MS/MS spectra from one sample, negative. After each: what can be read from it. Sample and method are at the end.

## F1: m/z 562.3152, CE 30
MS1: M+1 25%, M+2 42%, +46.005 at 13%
strong (>30%): 277.2173 [C18H29O2-]
medium (5-30%): 242.0798 [C7H17NO6P-] 502.2935 [C25H45NO7P- (loss of C2H4O2)]
weak (<5%): 224.0692 [C7H15NO5P-]
Annotation?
lysophosphatidylcholine; LPC 18:3; C26H48NO7P; [M+HCOO]-. Observed at 131 s.

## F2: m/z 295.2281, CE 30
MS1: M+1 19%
strong (>30%): 195.1390 [C12H19O2- (loss of C6H12O)] 277.2173 [C18H29O2- (loss of H2O)] 295.2278 [precursor]
medium (5-30%): 171.1026 [C9H15O3- (loss of C9H16)]
weak (<5%): 113.0971 [C7H13O- (loss of C11H18O2)] 179.1440 251.2018 [C16H27O2- (loss of C2H4O)]
What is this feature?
Composition C18H31O3-; not identified further. Likely class: Fatty Acyls. Observed at 122 s.

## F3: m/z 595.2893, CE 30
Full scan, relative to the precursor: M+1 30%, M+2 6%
strong (>30%): 152.9957 [C3H6O5P-] 241.0119 [C6H10O8P-] 279.2329 [C18H31O2-] 315.0487 [C9H16O10P-] 595.2892 [precursor]
medium (5-30%): 223.0012 [C6H8O7P-] 415.2253 [C21H36O6P- (loss of C6H12O6)]
Annotation?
Level 3: LPI 18:2 | C27H49O12P | [M-H]-. Observed at 119 s.

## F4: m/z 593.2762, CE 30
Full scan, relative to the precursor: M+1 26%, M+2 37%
strong (>30%): 152.9958 [C3H6O5P-] 241.0118 [C6H10O8P-] 277.2172 [C18H29O2-] 315.0488 [C9H16O10P-] 593.2751 [precursor]
medium (5-30%): 121.0885 128.0724 164.1301 223.0010 [C6H8O7P-] 329.2270 [C25H29-] 349.7347
Identity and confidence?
Level 3: LPI 18:3 | C27H47O12P | [M-H]-. Double-bond position and branching are not determined. Observed at 111 s.

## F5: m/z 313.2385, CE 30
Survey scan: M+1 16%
strong (>30%): 183.1388 [C11H19O2- (loss of C7H14O2)] 201.1131 [C10H17O4- (loss of C8H16)] 313.2385 [precursor]
medium (5-30%): 75.0084 [C2H3O3-] 99.0812 [C6H11O-] 129.0919 [C7H13O2- (loss of C11H20O2)] 171.1022 [C9H15O3- (loss of C9H18O)] 195.1392 [C12H19O2- (loss of C6H14O2)] 255.2333 [C16H31O2- (loss of C2H2O2)] 277.2175 [C18H29O2- (loss of 2 H2O)] 295.2275 [C18H31O3- (loss of H2O)]
weak (<5%): 155.1073 [C9H15O2- (loss of C9H18O2)] 170.0018 286.8026
Which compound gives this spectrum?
Composition C18H33O4-; not identified further. Likely class: Fatty Acyls. Observed at 124 s.

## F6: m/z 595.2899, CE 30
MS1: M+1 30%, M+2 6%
strong (>30%): 152.9957 [C3H6O5P-] 241.0119 [C6H10O8P-] 279.2330 [C18H31O2-] 315.0487 [C9H16O10P-] 595.2892 [precursor]
medium (5-30%): 223.0013 [C6H8O7P-] 415.2256 [C21H36O6P- (loss of C6H12O6)]
What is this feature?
LPI 18:2, C27H49O12P, [M-H]-; lysophosphatidylinositol by its class-specific fragments. Double-bond position and branching are not determined. Observed at 112 s.

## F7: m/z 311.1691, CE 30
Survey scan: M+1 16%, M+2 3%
strong (>30%): 311.1687 [precursor]
weak (<5%): 146.9608 171.1021 [C9H15O3- (loss of C8H12S)] 174.9560 183.0122 [C8H7O3S- (loss of C9H20)] 183.1388 [C11H19O2- (loss of C6H8OS)] 184.0199 [C8H8O3S-•] 211.1343 [C12H19O3- (loss of C5H8S)] 249.2225 293.2119
Annotation?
Likely formula C17H28O3S ([M-H]-, ion C17H27O3S-). Likely class: Benzene and substituted derivatives. Observed at 117 s.
Candidates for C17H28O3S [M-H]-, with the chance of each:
  0.08 4-undecan-2-ylbenzenesulfonic acid, CCCCCCCCCC(C)c1ccc(S(=O)(=O)O)cc1
  0.06 4-undecan-3-ylbenzenesulfonic acid, CCCCCCCCC(CC)c1ccc(S(=O)(=O)O)cc1
  0.86 something else

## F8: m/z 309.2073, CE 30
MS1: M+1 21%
strong (>30%): 99.0086 [C4H3O3-] 139.1125 [C9H15O- (loss of C9H14O3)] 152.0838 [C9H12O2-•] 155.1076 [C9H15O2- (loss of C9H14O2)] 171.1022 [C9H15O3- (loss of C9H14O)] 209.1550 [C13H21O2- (loss of C5H8O2)] 247.2068 [C17H27O- (loss of CH2O3)] 265.2178 [C17H29O2- (loss of CO2)] 291.1968 [C18H27O3- (loss of H2O)] 309.2069 [precursor]
medium (5-30%): 165.1283 [C11H17O- (loss of C7H12O3)] 175.0044 194.0414 264.0527
What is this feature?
Composition C18H29O4-; not identified further. Likely class: Fatty Acyls. Observed at 121 s.

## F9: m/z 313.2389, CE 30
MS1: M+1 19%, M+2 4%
strong (>30%): 201.1133 [C10H17O4- (loss of C8H16)] 313.2385 [precursor]
medium (5-30%): 129.0921 [C7H13O2- (loss of C11H20O2)] 171.1024 [C9H15O3- (loss of C9H18O)] 183.1389 [C11H19O2- (loss of C7H14O2)] 277.2174 [C18H29O2- (loss of 2 H2O)] 295.2282 [C18H31O3- (loss of H2O)]
weak (<5%): 75.0084 [C2H3O3-] 99.0813 [C6H11O-] 127.1125 [C8H15O- (loss of C10H18O3)] 155.1077 [C9H15O2- (loss of C9H18O2)] 195.1389 [C12H19O2- (loss of C6H14O2)] 255.2327 [C16H31O2- (loss of C2H2O2)] 311.2238
What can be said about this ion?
Composition C18H33O4-; not identified further. Observed at 117 s.

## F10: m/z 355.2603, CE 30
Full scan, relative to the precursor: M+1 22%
strong (>30%): 127.0512 [C5H7N2O2-] 145.0617 [C5H9N2O3-] 226.2175 [C14H28NO- (loss of C5H7NO3)] 293.2599 [C18H33N2O- (loss of CH2O3)] 355.2602 [precursor]
medium (5-30%): 101.0720 [C4H9N2O-] 109.0406 [C5H5N2O-] 128.0353 [C5H6NO3-] 311.2697 [C18H35N2O2- (loss of CO2)] 337.2496 [C19H33N2O3- (loss of H2O)]
weak (<5%): 209.1908
Best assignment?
Composition C19H35N2O4-; not identified further. Likely class: Carboxylic acids and derivatives. Observed at 124 s.

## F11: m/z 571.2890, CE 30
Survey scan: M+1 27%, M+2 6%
strong (>30%): 152.9957 [C3H6O5P-] 241.0118 [C6H10O8P-] 255.2329 [C16H31O2-] 315.0484 [C9H16O10P-] 571.2891 [precursor]
medium (5-30%): 223.0015 [C6H8O7P-]
weak (<5%): 78.9588 259.0222 [C6H12O9P-] 333.0586
Annotation?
[M-H]- of LPI 16:0, C25H49O12P (rule-based lipid annotation). Observed at 129 s.

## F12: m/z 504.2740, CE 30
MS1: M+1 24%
strong (>30%): 279.2330 [C18H31O2-]
medium (5-30%): 152.9958 [C3H6O5P-]
weak (<5%): 224.0330 [C6H11NO6P-] 504.2726 [precursor]
Best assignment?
Likely formula C24H44NO8P ([M-H]-, ion C24H43NO8P-). Likely class: Glycerophospholipids. Observed at 121 s.
Candidates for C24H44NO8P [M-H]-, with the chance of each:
  0.18 CCCCCC=CCC=CCCCCCCCC(=O)OCC(O)COP(=O)(O)OCCNC=O (in silico)
  0.06 CCCCC=CCC=CCCCCCCCC(=O)NCCOP(=O)(O)OCC(O)COC(C)=O
  0.76 something else

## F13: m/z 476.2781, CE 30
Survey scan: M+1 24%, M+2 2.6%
strong (>30%): 279.2330 [C18H31O2- (loss of C5H12NO5P)]
medium (5-30%): 476.2782 [precursor]
What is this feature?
Lipid: LPE 18:2 (C23H44NO7P, [M-H]-). The chain is known only by its carbons and double bonds. Observed at 130 s.

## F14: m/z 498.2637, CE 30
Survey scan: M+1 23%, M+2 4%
strong (>30%): 257.2275 [C19H29-] 301.2173 [C20H29O2- (loss of C5H12NO5P)]
medium (5-30%): 140.0111 [C2H7NO4P-] 196.0380 [C5H11NO5P-] 203.1803 [C15H23-] 214.0484 [C5H13NO6P-]
weak (<5%): 139.8914 152.8642 152.9374 190.2340 297.7653 414.7595
What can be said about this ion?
Lipid: LPE 20:5 (C25H42NO7P, [M-H]-). The chain is known only by its carbons and double bonds. Observed at 113 s.

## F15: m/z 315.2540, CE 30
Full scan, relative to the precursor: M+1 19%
strong (>30%): 315.2540 [precursor]
medium (5-30%): 297.2436 [C18H33O3- (loss of H2O)] 313.2385
weak (<5%): 127.1126 [C8H15O- (loss of C10H20O3)] 141.1284 [C9H17O- (loss of C9H18O3)] 143.1073 157.1230 171.1023 [C9H15O3- (loss of C9H20O)] 185.8208 201.1121 269.2487 279.2329 [C18H31O2- (loss of 2 H2O)] 295.2272
Identity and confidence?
Formula C18H36O4, ion [M-H]-. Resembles 9,10-Dihydroxystearic acid (CCCCCCCCC(O)C(O)CCCCCCCC(=O)O) but not peak for peak; possibly an isomer. The spectrum does not place double bonds or branches. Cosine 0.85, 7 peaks. Observed at 126 s.

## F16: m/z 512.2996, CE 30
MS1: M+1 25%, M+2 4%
strong (>30%): 227.2016 [C14H27O2-]
medium (5-30%): 452.2780 [C21H43NO7P- (loss of C2H4O2)]
weak (<5%): 224.0692 [C7H15NO5P-] 242.0795
Annotation?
LPC 14:0, C22H46NO7P, [M+HCOO]-; lysophosphatidylcholine by its class-specific fragments. The spectrum gives chain length, not branching or attachment site. Observed at 124 s.

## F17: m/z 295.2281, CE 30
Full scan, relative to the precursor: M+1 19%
strong (>30%): 295.2278 [precursor]
medium (5-30%): 195.1390 [C12H19O2- (loss of C6H12O)] 251.2017 [C16H27O2- (loss of C2H4O)] 277.2174 [C18H29O2- (loss of H2O)]
weak (<5%): 113.0969 157.0869 171.1026 [C9H15O3- (loss of C9H16)] 179.1440 [C12H19O- (loss of C6H12O2)] 183.1390 [C11H19O2- (loss of C7H12O)] 209.1546 [C13H21O2- (loss of C5H10O)] 237.1862 [C15H25O2- (loss of C3H6O)] 293.2125
Annotation?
Composition C18H31O3-; not identified further. Likely class: Fatty Acyls. Observed at 115 s.

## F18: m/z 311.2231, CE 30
strong (>30%): 146.9613 171.1022 [C9H15O3- (loss of C9H16O)] 174.9560 183.0120 249.2225 [C17H29O- (loss of CH2O3)] 293.2125 [C18H29O3- (loss of H2O)] 311.2226 [precursor]
medium (5-30%): 113.0967 [C7H13O- (loss of C11H18O3)] 125.0968 [C8H13O- (loss of C10H18O3)] 139.1125 [C9H15O- (loss of C9H16O3)] 183.1394 [C11H19O2- (loss of C7H12O2)] 185.1181 [C10H17O3- (loss of C8H14O)] 197.1180 [C11H17O3- (loss of C7H14O)] 211.1333 [C12H19O3- (loss of C6H12O)]
Annotation?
Composition C18H31O4-; not identified further. Likely class: Fatty Acyls. Observed at 123 s.

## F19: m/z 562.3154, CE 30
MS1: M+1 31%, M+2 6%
strong (>30%): 277.2173 [C18H29O2-]
medium (5-30%): 502.2939 [C25H45NO7P- (loss of C2H4O2)]
weak (<5%): 224.0692 [C7H15NO5P-] 242.0798
Best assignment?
lysophosphatidylcholine; LPC 18:3; C26H48NO7P; [M+HCOO]-. The chain is known only by its carbons and double bonds. Observed at 124 s.

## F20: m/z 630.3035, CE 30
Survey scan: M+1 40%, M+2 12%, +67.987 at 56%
strong (>30%): 112.9855 [C2H2NaO4-]
medium (5-30%): 133.0140 [C4H5O5-] 277.2173 [C18H29O2-]
weak (<5%): 76.1083 195.8694 240.2704 [C16H34N-] 250.2086 279.2331 [C18H31O2-] 420.1476 429.7351 516.5882 518.3260 [C26H49NO7P- (loss of C2HNaO4)] 556.4834 608.3222
Which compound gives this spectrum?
Composition C28H50NNaO11P-; not identified further. This ion alone may not settle the call. Observed at 117 s.

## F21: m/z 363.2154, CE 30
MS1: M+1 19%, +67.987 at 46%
strong (>30%): 277.2170 [C18H29O2- (loss of CH3NaO3)] 295.2277 [C18H31O3- (loss of CHNaO2)]
medium (5-30%): 158.9781 171.1023 [C9H15O3- (loss of C10H17NaO2)] 195.1385 [C12H19O2- (loss of C7H13NaO3)] 317.2095 [C18H30NaO3- (loss of CH2O2)]
weak (<5%): 76.8940 99.9367 130.9832 146.0858 146.0926 165.8125 254.8765 359.1071
Which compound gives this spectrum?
Composition C19H32NaO5-; not identified further. Likely class: Fatty Acyls. This ion alone may not settle the call. Observed at 128 s.

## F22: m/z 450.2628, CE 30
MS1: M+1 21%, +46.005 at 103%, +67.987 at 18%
strong (>30%): 253.2173 [C16H29O2- (loss of C5H12NO5P)]
Identity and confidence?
lysophosphatidylethanolamine; LPE 16:1; C21H42NO7P; [M-H]-. Observed at 127 s.

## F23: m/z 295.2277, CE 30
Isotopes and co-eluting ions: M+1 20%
strong (>30%): 171.1025 [C9H15O3- (loss of C9H16)] 195.1389 [C12H19O2- (loss of C6H12O)] 277.2172 [C18H29O2- (loss of H2O)] 295.2278 [precursor]
medium (5-30%): 251.2017 [C16H27O2- (loss of C2H4O)]
weak (<5%): 113.0969 [C7H13O- (loss of C11H18O2)] 179.1440
What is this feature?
Composition C18H31O3-; not identified further. Likely class: Fatty Acyls. Observed at 129 s.

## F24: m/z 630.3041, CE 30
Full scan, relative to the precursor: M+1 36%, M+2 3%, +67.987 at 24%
strong (>30%): 112.9855 [C2H2NaO4-]
medium (5-30%): 277.2177 [C18H29O2-] 278.2206
What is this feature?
Composition C28H50NNaO11P-; not identified further. This ion alone may not settle the call. Observed at 110 s.

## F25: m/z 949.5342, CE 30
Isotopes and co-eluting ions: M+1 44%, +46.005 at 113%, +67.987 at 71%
strong (>30%): 148.8334 277.2173 [C18H29O2-]
medium (5-30%): 148.8140 148.8242 148.8433 148.8530 148.8813 474.2633 528.8149 537.5987 [C37H77O-]
What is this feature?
Composition C46H83N2O14P2-; not identified further. Likely class: Glycerophospholipids. This ion alone may not settle the call. Observed at 118 s.

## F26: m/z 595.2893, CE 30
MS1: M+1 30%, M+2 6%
strong (>30%): 152.9957 [C3H6O5P-] 241.0118 [C6H10O8P-] 279.2329 [C18H31O2-] 315.0486 [C9H16O10P-] 595.2890 [precursor]
medium (5-30%): 223.0011 [C6H8O7P-] 415.2248 [C21H36O6P- (loss of C6H12O6)]
weak (<5%): 78.9588 171.0060 333.0592
Annotation?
lysophosphatidylinositol; LPI 18:2; C27H49O12P; [M-H]-. Observed at 126 s.

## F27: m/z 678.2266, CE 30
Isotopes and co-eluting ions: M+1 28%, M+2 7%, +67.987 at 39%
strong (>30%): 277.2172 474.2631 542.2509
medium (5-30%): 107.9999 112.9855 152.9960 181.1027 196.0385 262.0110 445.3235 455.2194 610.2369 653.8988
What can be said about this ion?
No confident match or formula. Observed at 114 s.

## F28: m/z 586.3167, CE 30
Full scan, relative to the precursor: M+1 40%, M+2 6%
strong (>30%): 277.2177 [C18H29O2-] 301.2171 [C20H29O2-]
medium (5-30%): 114.9817 163.9279 215.0128 224.0695 [C7H15NO5P-] 242.0795 [C7H17NO6P-] 246.8078 257.2275 [C19H29-] 263.8456 274.9548 279.2328 [C18H31O2-] 382.0538 526.2935 [C27H45NO7P- (loss of C2H4O2)]
Best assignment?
LPC 20:5, C28H48NO7P, [M+HCOO]-; lysophosphatidylcholine by its class-specific fragments. The chain is known only by its carbons and double bonds. Observed at 113 s.

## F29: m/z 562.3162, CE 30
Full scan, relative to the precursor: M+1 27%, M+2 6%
strong (>30%): 277.2174 [C18H29O2-]
medium (5-30%): 224.0693 [C7H15NO5P-] 502.2941 [C25H45NO7P- (loss of C2H4O2)]
What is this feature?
LPC 18:3, C26H48NO7P, [M+HCOO]-; lysophosphatidylcholine by its class-specific fragments. Observed at 116 s.

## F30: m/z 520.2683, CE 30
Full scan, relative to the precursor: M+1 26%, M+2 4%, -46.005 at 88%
strong (>30%): 152.9957 [C3H6O5P-]
medium (5-30%): 171.0063 [C3H8O6P-] 433.2359 [C21H38O7P- (loss of C3H5NO2)]
Identity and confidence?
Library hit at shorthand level: LPS 18:2 | C24H44NO9P | [M-H]-. Observed at 125 s.

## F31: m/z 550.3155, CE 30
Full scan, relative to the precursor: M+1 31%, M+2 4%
strong (>30%): 265.2175 [C17H29O2-]
medium (5-30%): 237.1793 353.8977 452.2781 [C21H43NO7P- (loss of C5H6O2)] 490.2942 [C24H45NO7P- (loss of C2H4O2)]
weak (<5%): 86.9268 102.1364 127.8260 131.9309 137.0093 [C3H5O6-] 331.0024
Annotation?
LPC 17:2, C25H48NO7P, [M+HCOO]-; lysophosphatidylcholine by its class-specific fragments. Observed at 125 s.

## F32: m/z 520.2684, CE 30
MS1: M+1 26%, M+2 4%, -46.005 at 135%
strong (>30%): 152.9958 [C3H6O5P-]
medium (5-30%): 171.0064 [C3H8O6P-] 433.2361 [C21H38O7P- (loss of C3H5NO2)]
What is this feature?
Composition C24H43NO9P-; not identified further. Likely class: Glycerophospholipids. Observed at 118 s.

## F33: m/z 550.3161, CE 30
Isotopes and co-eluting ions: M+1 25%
strong (>30%): 265.2175 [C17H29O2-]
medium (5-30%): 490.2945 [C24H45NO7P- (loss of C2H4O2)]
Annotation?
Level 3: LPC 17:2 | C25H48NO7P | [M+HCOO]-. Observed at 118 s.

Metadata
Organism: Helicoverpa armigera
Instrument: Thermo Fusion Tribrid Orbitrap
Sample metadata: method: negative mode; time: mid response (12-24 h); medium: artificial diet; material: whole larvae; treatment: artificial diet (control); sample source: Mid
Project: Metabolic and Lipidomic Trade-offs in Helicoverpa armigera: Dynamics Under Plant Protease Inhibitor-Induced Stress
